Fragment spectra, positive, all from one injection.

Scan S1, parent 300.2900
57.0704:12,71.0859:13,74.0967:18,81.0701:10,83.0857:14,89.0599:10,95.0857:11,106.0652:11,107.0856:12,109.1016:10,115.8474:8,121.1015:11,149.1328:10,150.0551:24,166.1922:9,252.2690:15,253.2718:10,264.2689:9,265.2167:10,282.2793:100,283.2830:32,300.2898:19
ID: C18H38NO2+; most likely C18H37NO2 as [M+H]+. No structure assigned. Confidence 1.00. Elutes at 282 s.
Peak assignments: m/z 57.0704 C4H9+ | m/z 71.0859 C5H11+ | m/z 74.0967 C4H12N+ | m/z 81.0701 C6H9+ | m/z 83.0857 C6H11+ | m/z 95.0857 C7H11+ | m/z 107.0856 C8H11+ | m/z 109.1016 C8H13+ | m/z 121.1015 C9H13+ | m/z 149.1328 C11H17+ | m/z 252.2690 C17H34N+ | m/z 264.2689 C18H34N+ | m/z 282.2793 C18H36NO+ | m/z 300.2898 C18H38NO2+ precursor

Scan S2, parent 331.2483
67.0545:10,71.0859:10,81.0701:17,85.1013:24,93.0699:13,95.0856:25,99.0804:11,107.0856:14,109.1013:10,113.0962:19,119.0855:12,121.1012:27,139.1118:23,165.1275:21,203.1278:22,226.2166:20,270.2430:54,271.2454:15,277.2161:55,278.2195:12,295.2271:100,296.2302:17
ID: C18H35O5+; most likely C18H34O5 as [M+H]+. No structure assigned. Confidence 0.93. Elutes at 234 s.
Peak assignments: m/z 67.0545 C5H7+ | m/z 71.0859 C5H11+ | m/z 81.0701 C6H9+ | m/z 85.1013 C6H13+ | m/z 93.0699 C7H9+ | m/z 95.0856 C7H11+ | m/z 99.0804 C6H11O+ | m/z 107.0856 C8H11+ | m/z 109.1013 C8H13+ | m/z 113.0962 C7H13O+ | m/z 119.0855 C9H11+ | m/z 121.1012 C9H13+ | m/z 139.1118 C9H15O+ | m/z 165.1275 C11H17O+ | m/z 203.1278 C10H19O4+ | m/z 277.2161 C18H29O2+ | m/z 295.2271 C18H31O3+

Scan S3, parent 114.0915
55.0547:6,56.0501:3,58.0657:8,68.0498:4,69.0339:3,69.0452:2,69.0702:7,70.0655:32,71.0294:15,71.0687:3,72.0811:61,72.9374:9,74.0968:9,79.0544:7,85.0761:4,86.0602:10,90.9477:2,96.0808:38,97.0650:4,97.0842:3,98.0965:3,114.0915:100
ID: The ion is C6H12NO+. Confidence 1.00. Elutes at 237 s.
Peak assignments: m/z 55.0547 C4H7+ | m/z 56.0501 C3H6N+ | m/z 58.0657 C3H8N+ | m/z 68.0498 C4H6N+ | m/z 69.0339 C4H5O+ | m/z 69.0702 C5H9+ | m/z 70.0655 C4H8N+ | m/z 72.0811 C4H10N+ | m/z 79.0544 C6H7+ | m/z 86.0602 C4H8NO+ | m/z 96.0808 C6H10N+ | m/z 97.0650 C6H9O+ | m/z 114.0915 C6H12NO+ precursor

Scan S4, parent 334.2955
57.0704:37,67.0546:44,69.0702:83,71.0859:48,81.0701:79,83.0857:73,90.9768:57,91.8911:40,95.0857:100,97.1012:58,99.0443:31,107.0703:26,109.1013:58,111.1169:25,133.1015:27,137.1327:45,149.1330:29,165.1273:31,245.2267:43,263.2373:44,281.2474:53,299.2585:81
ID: [M+NH4]+ of C18H36O4. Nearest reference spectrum 9,10-Dihydroxystearic acid, CCCCCCCCC(O)C(O)CCCCCCCC(=O)O; the fit is partial, so an isomer is as likely. Chain, branch and double-bond positions are not determined. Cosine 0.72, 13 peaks. Elutes at 296 s.
Peak assignments: m/z 57.0704 C4H9+ | m/z 67.0546 C5H7+ | m/z 69.0702 C5H9+ | m/z 71.0859 C5H11+ | m/z 81.0701 C6H9+ | m/z 83.0857 C6H11+ | m/z 95.0857 C7H11+ | m/z 97.1012 C7H13+ | m/z 109.1013 C8H13+ | m/z 245.2267 C18H29+ | m/z 263.2373 C18H31O+ | m/z 281.2474 C18H33O2+ | m/z 299.2585 C18H35O3+

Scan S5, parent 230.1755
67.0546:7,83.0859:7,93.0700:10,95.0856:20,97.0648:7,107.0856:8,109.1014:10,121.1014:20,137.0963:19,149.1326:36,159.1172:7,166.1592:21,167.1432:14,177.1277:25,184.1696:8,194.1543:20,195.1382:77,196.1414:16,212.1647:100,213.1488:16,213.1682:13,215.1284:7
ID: The ion is C12H24NO3+. Confidence 1.00. Elutes at 201 s.
Peak assignments: m/z 67.0546 C5H7+ | m/z 83.0859 C6H11+ | m/z 93.0700 C7H9+ | m/z 95.0856 C7H11+ | m/z 97.0648 C6H9O+ | m/z 107.0856 C8H11+ | m/z 109.1014 C8H13+ | m/z 121.1014 C9H13+ | m/z 137.0963 C9H13O+ | m/z 149.1326 C11H17+ | m/z 159.1172 C12H15+ | m/z 166.1592 C11H20N+ | m/z 167.1432 C11H19O+ | m/z 177.1277 C12H17O+ | m/z 184.1696 C11H22NO+ | m/z 194.1543 C12H20NO+ | m/z 195.1382 C12H19O2+ | m/z 212.1647 C12H22NO2+ | m/z 213.1488 C12H21O3+

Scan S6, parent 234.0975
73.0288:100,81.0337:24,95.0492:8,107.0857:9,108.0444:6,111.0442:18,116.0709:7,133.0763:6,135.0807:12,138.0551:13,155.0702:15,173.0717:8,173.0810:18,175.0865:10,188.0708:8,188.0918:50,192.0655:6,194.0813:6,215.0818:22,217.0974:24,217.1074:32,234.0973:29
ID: The ion is C9H16NO6+. Confidence 0.97. Elutes at 257 s.
Candidates for C9H15NO6 [M+H]+, with the chance of each: 2-[bis(2-formyloxyethyl)amino]ethyl formate, O=COCCN(CCOC=O)CCOC=O: 16% | 2-[(1-carboxy-2-methylpropyl)amino]butanedioic acid, CC(C)C(NC(CC(=O)O)C(=O)O)C(=O)O: 4% | 2-[[(1S)-1-carboxyethyl]amino]hexanedioic acid, CC(NC(CCCC(=O)O)C(=O)O)C(=O)O: 3% | other: 77%
Peak assignments: m/z 73.0288 C3H5O2+ | m/z 81.0337 C5H5O+ | m/z 95.0492 C6H7O+ | m/z 107.0857 C8H11+ | m/z 108.0444 C6H6NO+ | m/z 111.0442 C6H7O2+ | m/z 116.0709 C5H10NO2+ | m/z 138.0551 C7H8NO2+ | m/z 155.0702 C8H11O3+ | m/z 173.0810 C8H13O4+ | m/z 188.0918 C8H14NO4+ | m/z 234.0973 C9H16NO6+ precursor

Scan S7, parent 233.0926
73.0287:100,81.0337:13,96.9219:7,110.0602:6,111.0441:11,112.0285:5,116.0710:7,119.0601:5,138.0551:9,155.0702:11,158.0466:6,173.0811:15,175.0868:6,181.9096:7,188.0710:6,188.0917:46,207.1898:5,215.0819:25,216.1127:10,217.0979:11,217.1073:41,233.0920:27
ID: The ion is C12H13N2O3+. Confidence 0.94. Elutes at 259 s.
Peak assignments: m/z 73.0287 C3H5O2+ | m/z 81.0337 C5H5O+ | m/z 110.0602 C6H8NO+ | m/z 111.0441 C6H7O2+ | m/z 119.0601 C7H7N2+ | m/z 138.0551 C7H8NO2+ | m/z 155.0702 C8H11O3+ | m/z 175.0868 C10H11N2O+ | m/z 188.0710 C11H10NO2+ | m/z 215.0819 C12H11N2O2+ | m/z 233.0920 C12H13N2O3+ precursor

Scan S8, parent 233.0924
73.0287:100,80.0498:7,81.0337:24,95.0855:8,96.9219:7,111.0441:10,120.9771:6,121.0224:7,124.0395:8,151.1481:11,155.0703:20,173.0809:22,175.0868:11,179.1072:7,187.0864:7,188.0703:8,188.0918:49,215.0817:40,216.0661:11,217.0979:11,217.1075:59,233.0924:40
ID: The ion is C12H13N2O3+. Confidence 0.94. Elutes at 228 s.
Peak assignments: m/z 73.0287 C3H5O2+ | m/z 80.0498 C5H6N+ | m/z 81.0337 C5H5O+ | m/z 111.0441 C6H7O2+ | m/z 124.0395 C6H6NO2+ | m/z 155.0703 C8H11O3+ | m/z 175.0868 C10H11N2O+ | m/z 187.0864 C11H11N2O+ | m/z 188.0703 C11H10NO2+ | m/z 215.0817 C12H11N2O2+ | m/z 216.0661 C12H10NO3+ | m/z 233.0924 C12H13N2O3+ precursor

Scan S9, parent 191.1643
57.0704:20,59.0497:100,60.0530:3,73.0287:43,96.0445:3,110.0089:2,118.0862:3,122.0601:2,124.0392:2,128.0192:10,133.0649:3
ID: C10H23O3+; most likely C10H22O3 as [M+H]+. No structure assigned. Confidence 0.97. Elutes at 206 s.
Candidates for C10H22O3 [M+H]+, with the chance of each: 1-(1-butoxypropan-2-yloxy)propan-2-ol, CCCCOCC(C)OCC(C)O: 22% | 2-(2-butoxypropoxy)propan-1-ol, CCCCOC(C)COC(C)CO: 6% | 3-(3-butoxypropoxy)propan-1-ol, CCCCOCCCOCCCO (in silico): 4% | other: 68%
Peak assignments: m/z 57.0704 C4H9+ | m/z 59.0497 C3H7O+ | m/z 73.0287 C3H5O2+

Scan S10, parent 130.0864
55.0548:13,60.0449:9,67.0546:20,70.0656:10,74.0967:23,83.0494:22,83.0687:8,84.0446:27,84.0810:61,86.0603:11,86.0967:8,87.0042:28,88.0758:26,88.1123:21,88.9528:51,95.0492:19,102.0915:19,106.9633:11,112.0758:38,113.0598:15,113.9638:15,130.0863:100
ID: The ion is C6H12NO2+. Possibly formed in the source. Confidence 0.97. Elutes at 208 s.
Peak assignments: m/z 55.0548 C4H7+ | m/z 60.0449 C2H6NO+ | m/z 67.0546 C5H7+ | m/z 70.0656 C4H8N+ | m/z 74.0967 C4H12N+ | m/z 83.0494 C5H7O+ | m/z 84.0446 C4H6NO+ | m/z 84.0810 C5H10N+ | m/z 86.0603 C4H8NO+ | m/z 86.0967 C5H12N+ | m/z 88.0758 C4H10NO+ | m/z 95.0492 C6H7O+ | m/z 102.0915 C5H12NO+ | m/z 112.0758 C6H10NO+ | m/z 113.0598 C6H9O2+ | m/z 130.0863 C6H12NO2+ precursor

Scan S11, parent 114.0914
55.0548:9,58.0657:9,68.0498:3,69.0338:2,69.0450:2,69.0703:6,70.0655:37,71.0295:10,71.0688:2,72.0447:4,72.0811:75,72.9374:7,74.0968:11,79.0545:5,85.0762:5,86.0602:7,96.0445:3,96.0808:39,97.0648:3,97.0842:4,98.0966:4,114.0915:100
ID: The ion is C6H12NO+. Confidence 1.00. Elutes at 214 s.
Peak assignments: m/z 55.0548 C4H7+ | m/z 58.0657 C3H8N+ | m/z 68.0498 C4H6N+ | m/z 69.0703 C5H9+ | m/z 70.0655 C4H8N+ | m/z 72.0447 C3H6NO+ | m/z 72.0811 C4H10N+ | m/z 79.0545 C6H7+ | m/z 86.0602 C4H8NO+ | m/z 96.0808 C6H10N+ | m/z 97.0648 C6H9O+ | m/z 114.0915 C6H12NO+ precursor

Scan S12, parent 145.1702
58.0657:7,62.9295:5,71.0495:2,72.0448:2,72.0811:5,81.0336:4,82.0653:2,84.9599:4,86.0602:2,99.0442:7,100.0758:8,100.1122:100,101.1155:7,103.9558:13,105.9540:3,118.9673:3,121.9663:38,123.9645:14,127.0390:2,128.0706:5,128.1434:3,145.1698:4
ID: C8H21N2+; most likely C8H20N2 as [M+H]+. No structure assigned. Confidence 0.91. Elutes at 292 s.
Candidates for C8H20N2 [M+H]+, with the chance of each: N,N'-diethylbutane-1,4-diamine, CCNCCCCNCC: 32% | other: 68%
Peak assignments: m/z 58.0657 C3H8N+ | m/z 72.0811 C4H10N+ | m/z 100.1122 C6H14N+ | m/z 145.1698 C8H21N2+ precursor

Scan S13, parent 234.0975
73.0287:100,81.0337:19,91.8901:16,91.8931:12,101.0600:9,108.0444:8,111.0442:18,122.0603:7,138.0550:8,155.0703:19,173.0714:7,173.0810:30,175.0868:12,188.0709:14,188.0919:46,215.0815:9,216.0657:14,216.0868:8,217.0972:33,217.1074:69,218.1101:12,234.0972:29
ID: The ion is C9H16NO6+. Confidence 0.97. Elutes at 224 s.
Candidates for C9H15NO6 [M+H]+, with the chance of each: 2-[bis(2-formyloxyethyl)amino]ethyl formate, O=COCCN(CCOC=O)CCOC=O: 16% | 2-[(1-carboxy-2-methylpropyl)amino]butanedioic acid, CC(C)C(NC(CC(=O)O)C(=O)O)C(=O)O: 4% | 2-[[(1S)-1-carboxyethyl]amino]hexanedioic acid, CC(NC(CCCC(=O)O)C(=O)O)C(=O)O: 3% | other: 77%
Peak assignments: m/z 73.0287 C3H5O2+ | m/z 81.0337 C5H5O+ | m/z 101.0600 C5H9O2+ | m/z 108.0444 C6H6NO+ | m/z 111.0442 C6H7O2+ | m/z 122.0603 C7H8NO+ | m/z 138.0550 C7H8NO2+ | m/z 155.0703 C8H11O3+ | m/z 173.0810 C8H13O4+ | m/z 188.0919 C8H14NO4+ | m/z 216.0868 C9H14NO5+ | m/z 234.0972 C9H16NO6+ precursor

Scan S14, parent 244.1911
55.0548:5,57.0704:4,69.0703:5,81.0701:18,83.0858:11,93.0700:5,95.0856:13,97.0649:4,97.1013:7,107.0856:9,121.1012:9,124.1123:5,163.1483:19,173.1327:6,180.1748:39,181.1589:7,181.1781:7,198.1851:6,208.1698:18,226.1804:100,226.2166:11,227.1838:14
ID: C13H26NO3+; most likely C13H25NO3 as [M+H]+. No structure assigned. Confidence 0.98. Elutes at 218 s.
Candidates for C13H25NO3 [M+H]+, with the chance of each: 13-amino-13-oxotridecanoic acid, NC(=O)CCCCCCCCCCCC(=O)O (in silico): 21% | other: 79%
Peak assignments: m/z 55.0548 C4H7+ | m/z 57.0704 C4H9+ | m/z 69.0703 C5H9+ | m/z 81.0701 C6H9+ | m/z 83.0858 C6H11+ | m/z 93.0700 C7H9+ | m/z 95.0856 C7H11+ | m/z 97.0649 C6H9O+ | m/z 97.1013 C7H13+ | m/z 107.0856 C8H11+ | m/z 121.1012 C9H13+ | m/z 124.1123 C8H14N+ | m/z 163.1483 C12H19+ | m/z 173.1327 C13H17+ | m/z 180.1748 C12H22N+ | m/z 181.1589 C12H21O+ | m/z 198.1851 C12H24NO+ | m/z 208.1698 C13H22NO+ | m/z 226.1804 C13H24NO2+

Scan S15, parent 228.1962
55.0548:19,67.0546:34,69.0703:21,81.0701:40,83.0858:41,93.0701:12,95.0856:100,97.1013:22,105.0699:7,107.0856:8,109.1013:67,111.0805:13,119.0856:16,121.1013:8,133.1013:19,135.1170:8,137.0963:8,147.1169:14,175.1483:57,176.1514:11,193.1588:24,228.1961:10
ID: The ion is C13H26NO2+. Confidence 1.00. Elutes at 241 s.
Peak assignments: m/z 55.0548 C4H7+ | m/z 67.0546 C5H7+ | m/z 69.0703 C5H9+ | m/z 81.0701 C6H9+ | m/z 83.0858 C6H11+ | m/z 93.0701 C7H9+ | m/z 95.0856 C7H11+ | m/z 97.1013 C7H13+ | m/z 105.0699 C8H9+ | m/z 107.0856 C8H11+ | m/z 109.1013 C8H13+ | m/z 111.0805 C7H11O+ | m/z 119.0856 C9H11+ | m/z 121.1013 C9H13+ | m/z 133.1013 C10H13+ | m/z 135.1170 C10H15+ | m/z 147.1169 C11H15+ | m/z 175.1483 C13H19+ | m/z 193.1588 C13H21O+ | m/z 228.1961 C13H26NO2+ precursor

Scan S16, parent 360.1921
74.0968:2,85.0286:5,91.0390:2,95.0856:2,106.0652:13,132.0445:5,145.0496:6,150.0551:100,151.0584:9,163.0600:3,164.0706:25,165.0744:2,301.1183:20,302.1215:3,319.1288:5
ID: C19H26N3O4+; most likely C19H22N2O4 as [M+NH4]+. No structure assigned. Likely class: Benzene and substituted derivatives. Confidence 0.98. Elutes at 281 s.
Candidates for C19H22N2O4 [M+NH4]+, with the chance of each: COC(=O)Nc1ccc(Cc2ccc(NC(=O)OC(C)C)cc2)cc1 (in silico): 21% | CCCOC(=O)Nc1ccc(Cc2ccc(NC(=O)OC)cc2)cc1: 5% | other: 74%
Peak assignments: m/z 85.0286 C4H5O2+ | m/z 106.0652 C7H8N+ | m/z 132.0445 C8H6NO+ | m/z 145.0496 C6H9O4+ | m/z 150.0551 C8H8NO2+ | m/z 164.0706 C9H10NO2+ | m/z 301.1183 C16H17N2O4+

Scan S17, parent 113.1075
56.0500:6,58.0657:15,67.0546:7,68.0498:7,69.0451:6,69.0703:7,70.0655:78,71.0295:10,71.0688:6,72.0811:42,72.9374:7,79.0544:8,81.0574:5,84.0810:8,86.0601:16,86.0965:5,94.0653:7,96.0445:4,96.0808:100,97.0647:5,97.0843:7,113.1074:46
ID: The ion is C6H13N2+. Confidence 1.00. Elutes at 270 s.
Peak assignments: m/z 56.0500 C3H6N+ | m/z 58.0657 C3H8N+ | m/z 67.0546 C5H7+ | m/z 68.0498 C4H6N+ | m/z 69.0451 C3H5N2+ | m/z 69.0703 C5H9+ | m/z 70.0655 C4H8N+ | m/z 72.0811 C4H10N+ | m/z 84.0810 C5H10N+ | m/z 86.0965 C5H12N+ | m/z 96.0808 C6H10N+ | m/z 113.1074 C6H13N2+ precursor

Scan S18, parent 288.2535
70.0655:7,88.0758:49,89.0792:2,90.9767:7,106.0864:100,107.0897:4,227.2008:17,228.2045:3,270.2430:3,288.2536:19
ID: [M+H]+, C16H33NO3, CCCCCCCCCCCC(=O)N(CCO)CCO, Lauryl diethanolamide [level 2] The spectrum does not place double bonds or branches. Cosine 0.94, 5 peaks. Elutes at 276 s.
Peak assignments: m/z 70.0655 C4H8N+ | m/z 88.0758 C4H10NO+ | m/z 106.0864 C4H12NO2+ | m/z 227.2008 C14H27O2+ | m/z 270.2430 C16H32NO2+ | m/z 288.2536 C16H34NO3+ precursor

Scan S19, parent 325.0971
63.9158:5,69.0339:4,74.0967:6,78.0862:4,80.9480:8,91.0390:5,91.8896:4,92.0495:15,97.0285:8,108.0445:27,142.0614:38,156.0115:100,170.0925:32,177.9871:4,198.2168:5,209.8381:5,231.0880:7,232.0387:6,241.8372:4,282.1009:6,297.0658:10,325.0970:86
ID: C13H17N4O4S+; most likely C13H16N4O4S as [M+H]+. No structure assigned. Likely class: Benzene and substituted derivatives. Confidence 0.97. Elutes at 212 s.
Candidates for C13H16N4O4S [M+H]+, with the chance of each: CCOc1nc(NS(=O)(=O)c2ccc(N)cc2)cc(OC)n1 (in silico): 9% | CCOc1cc(NS(=O)(=O)c2ccc(N)cc2)nc(OC)n1 (in silico): 5% | CCOc1cc(OC)nc(NS(=O)(=O)c2ccc(N)cc2)n1 (in silico): 3% | other: 83%
Peak assignments: m/z 69.0339 C4H5O+ | m/z 74.0967 C4H12N+ | m/z 91.0390 C3H7O3+ | m/z 92.0495 C6H6N+ | m/z 97.0285 C5H5O2+ | m/z 108.0445 C6H6NO+ | m/z 142.0614 C5H8N3O2+ | m/z 156.0115 C6H6NO2S+ | m/z 170.0925 C7H12N3O2+ | m/z 231.0880 C11H11N4O2+ | m/z 232.0387 C7H10N3O4S+ | m/z 297.0658 C11H13N4O4S+ | m/z 325.0970 C13H17N4O4S+ precursor

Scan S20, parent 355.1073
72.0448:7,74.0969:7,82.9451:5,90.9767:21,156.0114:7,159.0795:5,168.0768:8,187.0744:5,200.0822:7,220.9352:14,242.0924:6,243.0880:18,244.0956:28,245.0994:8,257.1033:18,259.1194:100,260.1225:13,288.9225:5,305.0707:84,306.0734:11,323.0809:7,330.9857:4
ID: C14H19N4O5S+; most likely C14H18N4O5S as [M+H]+. No structure assigned. Confidence 0.94. Elutes at 211 s.
Peak assignments: m/z 72.0448 C3H6NO+ | m/z 74.0969 C4H12N+ | m/z 156.0114 C6H6NO2S+ | m/z 168.0768 C7H10N3O2+ | m/z 200.0822 C11H10N3O+ | m/z 242.0924 C13H12N3O2+ | m/z 243.0880 C12H11N4O2+ | m/z 244.0956 C12H12N4O2+• | m/z 257.1033 C13H13N4O2+ | m/z 259.1194 C13H15N4O2+ | m/z 305.0707 C13H13N4O3S+ | m/z 323.0809 C13H15N4O4S+

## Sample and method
Organism: Homo sapiens
Acquired on: Q Exactive
Material: human milk
Accession: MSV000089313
